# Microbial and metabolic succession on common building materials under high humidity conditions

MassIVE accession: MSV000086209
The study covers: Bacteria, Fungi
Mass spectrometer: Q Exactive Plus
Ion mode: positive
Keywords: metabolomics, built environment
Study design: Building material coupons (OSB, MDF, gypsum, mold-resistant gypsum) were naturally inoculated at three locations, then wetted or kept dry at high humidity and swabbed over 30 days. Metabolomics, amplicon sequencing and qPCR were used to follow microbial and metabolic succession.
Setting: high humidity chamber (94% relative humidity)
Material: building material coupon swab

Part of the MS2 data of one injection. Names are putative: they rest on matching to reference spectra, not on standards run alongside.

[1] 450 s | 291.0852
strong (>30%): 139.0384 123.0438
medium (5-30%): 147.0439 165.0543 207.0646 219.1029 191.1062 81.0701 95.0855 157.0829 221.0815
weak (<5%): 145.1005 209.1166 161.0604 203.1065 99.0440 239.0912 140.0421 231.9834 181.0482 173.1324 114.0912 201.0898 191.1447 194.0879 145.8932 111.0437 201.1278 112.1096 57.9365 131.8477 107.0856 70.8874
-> [M+H]+ of C15H14O6. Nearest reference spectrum epicatechin, Oc1cc(O)c2c(c1)OC(c1ccc(O)c(O)c1)C(O)C2; the fit is partial, so an isomer is as likely. The isomer 3`,4,4`,5,7-Pentahydroxyflavan (Oc1cc(O)c2c(c1)OC(c1ccc(O)c(O)c1)CC2O) fits about as well. Compound class: Phenylpropanoids and polyketides / Flavonoids.
Annotated peaks: 111.0437 C6H7O2+; 123.0438 C7H7O2+; 139.0384 C7H7O3+; 147.0439 C9H7O2+; 161.0604 C10H9O2+; 165.0543 C9H9O3+; 207.0646 C11H11O4+

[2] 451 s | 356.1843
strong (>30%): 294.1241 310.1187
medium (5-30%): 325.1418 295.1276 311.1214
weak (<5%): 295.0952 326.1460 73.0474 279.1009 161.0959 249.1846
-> Neutral formula C21H25NO4 ([M+H]+); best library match Glaucine, SMILES O(C)c1c(OC)cc2c3c1-c1cc(OC)c(OC)cc1CC3N(C)CC2.
Annotated peaks: 279.1009 C18H15O3+; 294.1241 C19H18O3+•; 310.1187 C19H18O4+•; 325.1418 C20H21O4+

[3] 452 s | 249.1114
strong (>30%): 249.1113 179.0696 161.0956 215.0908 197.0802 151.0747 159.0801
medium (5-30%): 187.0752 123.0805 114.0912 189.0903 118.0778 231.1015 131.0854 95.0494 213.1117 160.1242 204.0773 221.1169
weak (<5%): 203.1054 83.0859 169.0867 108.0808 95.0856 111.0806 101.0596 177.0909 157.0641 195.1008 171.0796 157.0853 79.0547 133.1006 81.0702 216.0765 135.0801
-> The ion is C14H17O4+. Confidence 1.00.
Annotated peaks: 79.0547 C6H7+; 81.0702 C6H9+; 83.0859 C6H11+; 95.0494 C6H7O+; 95.0856 C7H11+; 101.0596 C5H9O2+; 111.0806 C7H11O+; 118.0778 C9H10+•; 123.0805 C8H11O+; 131.0854 C10H11+; 133.1006 C10H13+; 135.0801 C9H11O+; 151.0747 C9H11O2+; 157.0641 C11H9O+; 157.0853 C8H13O3+; 159.0801 C11H11O+; 160.1242 C12H16+•; 161.0956 C11H13O+; 169.0867 C9H13O3+; 171.0796 C12H11O+; 177.0909 C11H13O2+; 179.0696 C10H11O3+; 187.0752 C12H11O2+; 189.0903 C12H13O2+; 195.1008 C11H15O3+; 197.0802 C10H13O4+; 204.0773 C12H12O3+•; 221.1169 C13H17O3+; 231.1015 C14H15O3+; 249.1113 precursor

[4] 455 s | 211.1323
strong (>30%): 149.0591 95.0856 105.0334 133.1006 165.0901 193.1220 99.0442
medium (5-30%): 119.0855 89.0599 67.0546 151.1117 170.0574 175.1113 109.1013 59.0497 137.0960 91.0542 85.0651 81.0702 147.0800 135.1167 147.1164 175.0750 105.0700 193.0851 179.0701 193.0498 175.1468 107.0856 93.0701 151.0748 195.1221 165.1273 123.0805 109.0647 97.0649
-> The ion is C12H19O3+. Confidence 1.00.
Annotated peaks: 59.0497 C3H7O+; 67.0546 C5H7+; 81.0702 C6H9+; 85.0651 C5H9O+; 91.0542 C7H7+; 93.0701 C7H9+; 95.0856 C7H11+; 97.0649 C6H9O+; 99.0442 C5H7O2+; 105.0334 C7H5O+; 105.0700 C8H9+; 107.0856 C8H11+; 109.0647 C7H9O+; 109.1013 C8H13+; 119.0855 C9H11+; 123.0805 C8H11O+; 133.1006 C10H13+; 135.1167 C10H15+; 137.0960 C9H13O+; 147.0800 C10H11O+; 147.1164 C11H15+; 149.0591 C9H9O2+; 151.0748 C9H11O2+; 151.1117 C10H15O+; 165.0901 C10H13O2+; 165.1273 C11H17O+; 175.1113 C12H15O+; 193.1220 C12H17O2+

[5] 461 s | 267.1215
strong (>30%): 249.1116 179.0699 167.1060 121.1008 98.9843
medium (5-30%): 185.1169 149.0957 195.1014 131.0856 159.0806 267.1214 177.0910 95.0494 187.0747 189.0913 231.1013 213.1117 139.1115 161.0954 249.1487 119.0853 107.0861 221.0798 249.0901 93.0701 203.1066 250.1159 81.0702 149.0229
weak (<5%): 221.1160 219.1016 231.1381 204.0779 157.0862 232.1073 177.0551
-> The ion is C14H19O5+. Confidence 0.98.
Annotated peaks: 81.0702 C6H9+; 93.0701 C7H9+; 95.0494 C6H7O+; 107.0861 C8H11+; 119.0853 C9H11+; 121.1008 C9H13+; 131.0856 C10H11+; 139.1115 C9H15O+; 149.0229 C8H5O3+; 149.0957 C10H13O+; 157.0862 C8H13O3+; 159.0806 C11H11O+; 161.0954 C11H13O+; 167.1060 C10H15O2+; 177.0910 C11H13O2+; 179.0699 C10H11O3+; 185.1169 C10H17O3+; 187.0747 C12H11O2+; 189.0913 C12H13O2+; 195.1014 C11H15O3+; 203.1066 C13H15O2+; 213.1117 C11H17O4+; 219.1016 C13H15O3+; 221.0798 C12H13O4+; 221.1160 C13H17O3+; 231.1013 C14H15O3+; 249.1116 C14H17O4+; 267.1214 precursor

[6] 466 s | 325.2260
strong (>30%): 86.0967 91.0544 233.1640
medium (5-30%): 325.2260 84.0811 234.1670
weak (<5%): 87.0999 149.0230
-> Denatonium, C21H29N2O, [M]+, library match (level 2). SMILES CC[N+](CC)(CC(=O)Nc1c(C)cccc1C)Cc1ccccc1. (Carboxylic acids and derivatives).
Annotated peaks: 84.0811 C5H10N+; 86.0967 C5H12N+; 91.0544 C7H7+ benzyl/tropylium; 233.1640 C14H21N2O+; 325.2260 precursor

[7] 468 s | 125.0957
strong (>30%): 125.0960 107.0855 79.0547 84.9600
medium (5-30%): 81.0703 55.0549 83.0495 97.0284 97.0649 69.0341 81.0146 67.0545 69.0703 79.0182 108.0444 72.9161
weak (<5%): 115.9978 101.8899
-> The ion is C8H13O+. Confidence 0.99.
Annotated peaks: 55.0549 C4H7+; 67.0545 C5H7+; 69.0341 C4H5O+; 69.0703 C5H9+; 79.0547 C6H7+; 81.0703 C6H9+; 83.0495 C5H7O+; 97.0649 C6H9O+; 107.0855 C8H11+; 125.0960 precursor

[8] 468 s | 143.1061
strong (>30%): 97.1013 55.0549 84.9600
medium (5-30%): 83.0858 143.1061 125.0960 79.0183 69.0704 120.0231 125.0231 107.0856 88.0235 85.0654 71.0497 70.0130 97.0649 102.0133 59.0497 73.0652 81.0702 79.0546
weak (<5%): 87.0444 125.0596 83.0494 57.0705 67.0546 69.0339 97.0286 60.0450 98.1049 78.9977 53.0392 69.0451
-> Ion C8H15O2+, likely [M+H]+ of C8H14O2; structure open. Confidence 0.95.
Structure candidates for C8H14O2 [M+H]+, most likely first: CCCC1CCCC(=O)O1 0.06; 6-ethyl-3-methyloxan-2-one, CCC1CCC(C)C(=O)O1 0.04; 3,3-dimethyl-4-propyloxetan-2-one, CCCC1OC(=O)C1(C)C 0.03; other 0.87
Annotated peaks: 55.0549 C4H7+; 59.0497 C3H7O+; 69.0704 C5H9+; 71.0497 C4H7O+; 73.0652 C4H9O+; 79.0546 C6H7+; 81.0702 C6H9+; 83.0858 C6H11+; 85.0654 C5H9O+; 97.0649 C6H9O+; 97.1013 C7H13+; 107.0856 C8H11+; 125.0960 C8H13O+; 143.1061 precursor
